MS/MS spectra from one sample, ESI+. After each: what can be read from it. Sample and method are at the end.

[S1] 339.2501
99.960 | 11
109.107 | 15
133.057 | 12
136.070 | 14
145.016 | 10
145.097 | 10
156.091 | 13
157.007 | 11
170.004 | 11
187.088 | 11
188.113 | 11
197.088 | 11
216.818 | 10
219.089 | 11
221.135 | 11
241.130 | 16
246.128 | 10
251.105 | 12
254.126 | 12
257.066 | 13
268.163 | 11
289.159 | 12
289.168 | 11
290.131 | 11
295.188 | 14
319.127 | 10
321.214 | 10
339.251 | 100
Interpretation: Unknown. tR 7.5 min.

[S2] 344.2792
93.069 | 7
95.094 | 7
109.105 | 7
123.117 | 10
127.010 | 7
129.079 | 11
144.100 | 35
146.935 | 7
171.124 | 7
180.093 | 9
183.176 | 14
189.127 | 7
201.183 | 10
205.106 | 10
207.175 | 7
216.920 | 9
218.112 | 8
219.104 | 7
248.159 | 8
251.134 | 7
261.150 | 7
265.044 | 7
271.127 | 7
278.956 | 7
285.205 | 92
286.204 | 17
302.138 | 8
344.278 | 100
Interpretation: Composition C19H38NO4+; not identified further. Class: Fatty Acyls. tR 7.5 min.
Assigned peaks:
  m/z 93.069 C7H9+
  m/z 123.117 C9H15+
  m/z 144.100 C7H14NO2+
  m/z 189.127 C13H17O+
  m/z 201.183 C12H25O2+
  m/z 285.205 C16H29O4+ (C3H9N lost)
  m/z 344.278 C19H38NO4+ (precursor)

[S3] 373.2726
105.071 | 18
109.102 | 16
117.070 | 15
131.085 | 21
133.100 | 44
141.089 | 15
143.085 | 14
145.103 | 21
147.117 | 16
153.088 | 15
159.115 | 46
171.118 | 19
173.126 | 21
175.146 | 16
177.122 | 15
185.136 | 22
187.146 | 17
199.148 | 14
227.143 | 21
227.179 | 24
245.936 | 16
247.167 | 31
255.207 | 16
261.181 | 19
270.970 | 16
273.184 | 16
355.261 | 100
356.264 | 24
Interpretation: Composition C24H37O3+; not identified further. Class: Steroids and steroid derivatives. tR 7.7 min.
Assigned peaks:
  m/z 109.102 C8H13+
  m/z 117.070 C9H9+
  m/z 131.085 C10H11+
  m/z 133.100 C10H13+
  m/z 141.089 C8H13O2+
  m/z 143.085 C11H11+
  m/z 147.117 C11H15+
  m/z 159.115 C12H15+
  m/z 171.118 C13H15+
  m/z 187.146 C14H19+
  m/z 199.148 C15H19+
  m/z 227.143 C16H19O+
  m/z 227.179 C17H23+
  m/z 247.167 C16H23O2+
  m/z 273.184 C18H25O2+
  m/z 355.261 C24H35O2+ (H2O lost)

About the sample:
Organism or sample type: Mus musculus
Instrument: maXis
Preparation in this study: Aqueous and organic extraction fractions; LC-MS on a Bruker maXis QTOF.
Extract: aqueous
Project: Mouse dataset
Repository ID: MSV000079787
